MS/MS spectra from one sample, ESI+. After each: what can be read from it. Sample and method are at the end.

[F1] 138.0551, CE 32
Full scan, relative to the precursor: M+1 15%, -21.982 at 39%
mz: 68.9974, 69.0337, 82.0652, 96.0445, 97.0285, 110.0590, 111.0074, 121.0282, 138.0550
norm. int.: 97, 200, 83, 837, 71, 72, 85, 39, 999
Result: Composition C7H8NO2+; not identified further. Possibly formed in the source. Estimated probability 1.00. RT 1.8 min.
Peak formulas, by exact mass: m/z 138.0550 precursor | m/z 121.0282 C7H5O2+ (NH3 lost) | m/z 97.0285 C5H5O2+ (C2H3N lost) | m/z 96.0445 C5H6NO+ (C2H2O lost) | m/z 82.0652 C5H8N+ (C2O2 lost) | m/z 69.0337 C4H5O+ (C3H3NO lost) | m/z 68.9974 C3HO2+ (C4H7N lost)

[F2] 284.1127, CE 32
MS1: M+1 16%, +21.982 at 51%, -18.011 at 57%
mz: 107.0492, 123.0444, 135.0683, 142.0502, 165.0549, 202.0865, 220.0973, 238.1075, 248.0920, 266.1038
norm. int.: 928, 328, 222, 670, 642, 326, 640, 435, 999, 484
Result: Ion C13H18NO6+, likely [M+H]+ of C13H17NO6; structure open. Class: Carboxylic acids and derivatives. Estimated probability 0.99. RT 1.8 min.
Possible structures for C13H17NO6 [M+H]+ (probability): 0.09 CC(O)C(NC(Cc1ccc(O)cc1)C(=O)O)C(=O)O | 0.04 O=C(O)CC(O)CNC(Cc1ccc(O)cc1)C(=O)O (in silico) | 0.87 not listed
Peak formulas, by exact mass: m/z 248.0920 C13H14NO4+ (2 H2O lost) | m/z 238.1075 C12H16NO4+ (CH2O2 lost) | m/z 220.0973 C12H14NO3+ (CH2O2 + H2O lost) | m/z 202.0865 C12H12NO2+ (CH6O4 lost) | m/z 165.0549 C9H9O3+ | m/z 142.0502 C6H8NO3+ | m/z 135.0683 C8H9NO+• | m/z 123.0444 C7H7O2+ | m/z 107.0492 C7H7O+

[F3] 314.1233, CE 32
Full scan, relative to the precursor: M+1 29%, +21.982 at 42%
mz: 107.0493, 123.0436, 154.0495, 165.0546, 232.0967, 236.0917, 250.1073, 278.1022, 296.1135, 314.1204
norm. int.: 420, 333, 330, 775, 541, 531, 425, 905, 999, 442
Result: Ion C14H20NO7+, likely [M+H]+ of C14H19NO7; structure open. Class: Carboxylic acids and derivatives. Estimated probability 0.99. RT 1.8 min.
Peak formulas, by exact mass: m/z 314.1204 precursor | m/z 296.1135 C14H18NO6+ (H2O lost) | m/z 278.1022 C14H16NO5+ (2 H2O lost) | m/z 250.1073 C13H16NO4+ (CH2O2 + H2O lost) | m/z 236.0917 C12H14NO4+ (C2H6O3 lost) | m/z 232.0967 C13H14NO3+ (CH6O4 lost) | m/z 165.0546 C9H9O3+ | m/z 154.0495 C7H8NO3+ | m/z 123.0436 C7H7O2+ | m/z 107.0493 C7H7O+

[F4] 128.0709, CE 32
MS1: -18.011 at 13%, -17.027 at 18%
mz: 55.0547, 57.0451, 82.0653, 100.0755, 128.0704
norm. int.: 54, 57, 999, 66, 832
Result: Composition C6H10NO2+; not identified further. Estimated probability 1.00. RT 1.8 min.
Peak formulas, by exact mass: m/z 128.0704 precursor | m/z 100.0755 C5H10NO+ (CO lost) | m/z 82.0653 C5H8N+ (CH2O2 lost) | m/z 55.0547 C4H7+ (C2H3NO2 lost)

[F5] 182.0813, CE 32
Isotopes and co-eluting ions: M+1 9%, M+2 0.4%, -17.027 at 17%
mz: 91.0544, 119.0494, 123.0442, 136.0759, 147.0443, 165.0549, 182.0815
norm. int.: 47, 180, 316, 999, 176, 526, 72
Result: Tyrosine, C9H11NO3, [M+H]+, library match (level 2). SMILES NC(Cc1ccc(O)cc1)C(=O)O. (Organic acids and derivatives / Carboxylic acids and derivatives). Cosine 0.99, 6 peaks. RT 1.8 min.
Peak formulas, by exact mass: m/z 182.0815 precursor | m/z 165.0549 C9H9O3+ (NH3 lost) | m/z 147.0443 C9H7O2+ (H2O + NH3 lost) | m/z 136.0759 C8H10NO+ (CH2O2 lost) | m/z 123.0442 C7H7O2+ (C2H5NO lost) | m/z 119.0494 C8H7O+ (CH5NO2 lost) | m/z 91.0544 C7H7+ (C2H5NO3 lost)

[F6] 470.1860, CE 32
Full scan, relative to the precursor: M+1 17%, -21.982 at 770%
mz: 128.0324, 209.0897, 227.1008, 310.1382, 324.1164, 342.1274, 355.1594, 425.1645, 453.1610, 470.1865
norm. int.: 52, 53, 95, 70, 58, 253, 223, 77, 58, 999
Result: Ion C17H29N5NaO9+, likely [M+Na]+ of C17H29N5O9; structure open. Estimated probability 0.99. RT 1.8 min.
Possible structures for C17H29N5O9 [M+Na]+ (probability): 0.14 CC(C)C(NC(=O)C(N)CC(=O)O)C(=O)NC(CO)C(=O)NC(CCC(N)=O)C(=O)O (in silico) | 0.86 not listed
Peak formulas, by exact mass: m/z 470.1865 precursor | m/z 453.1610 C17H26N4NaO9+ (NH3 lost) | m/z 425.1645 C16H26N4NaO8+ (CH3NO lost) | m/z 355.1594 C13H24N4NaO6+ | m/z 342.1274 C12H21N3NaO7+ | m/z 310.1382 C12H21N3NaO5+ | m/z 227.1008 C8H16N2NaO4+ | m/z 209.0897 C8H14N2NaO3+ | m/z 128.0324 C3H7NNaO3+

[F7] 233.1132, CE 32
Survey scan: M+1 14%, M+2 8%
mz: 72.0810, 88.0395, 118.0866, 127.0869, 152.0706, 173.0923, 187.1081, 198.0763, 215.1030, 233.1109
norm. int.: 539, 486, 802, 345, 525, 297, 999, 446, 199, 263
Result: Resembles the [M+H]+ spectrum of aspartylleucine (CC(C)CC(NC(=O)C(N)CC(=O)O)C(=O)O, m/z 247.1288); the precursor differs by -CH2. (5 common, 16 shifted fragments) Likely C9H16N2O5, observed as [M+H]+. Treat the relationship as a lead only. RT 1.8 min.
Peak formulas, by exact mass: m/z 233.1109 precursor | m/z 215.1030 C9H15N2O4+ (H2O lost) | m/z 198.0763 C9H12NO4+ (H2O + NH3 lost) | m/z 187.1081 C8H15N2O3+ (CH2O2 lost) | m/z 173.0923 C7H13N2O3+ (C2H4O2 lost) | m/z 152.0706 C8H10NO2+ (CH7NO3 lost) | m/z 127.0869 C6H11N2O+ | m/z 118.0866 C5H12NO2+ | m/z 88.0395 C3H6NO2+ | m/z 72.0810 C4H10N+

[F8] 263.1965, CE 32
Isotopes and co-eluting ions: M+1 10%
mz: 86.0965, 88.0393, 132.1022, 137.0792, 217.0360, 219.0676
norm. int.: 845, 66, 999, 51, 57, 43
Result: Composition C12H27N2O4+; not identified further. Class: Carboxylic acids and derivatives. Estimated probability 1.00. RT 1.8 min.
Peak formulas, by exact mass: m/z 132.1022 C6H14NO2+ | m/z 88.0393 C3H6NO2+ | m/z 86.0965 C5H12N+

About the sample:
Organism or sample type: Homo sapiens
MS platform: Thermo Q Exactive HF-X Orbitrap
Run details: material: seminal plasma; birth outcome: Live birth; clinical group: low semen quality; chromatography: Reversed phase; Acquity UPLC HSS T3 C18 (100 x 2.1mm, 1.8um); seminal quality: LSQ
Study: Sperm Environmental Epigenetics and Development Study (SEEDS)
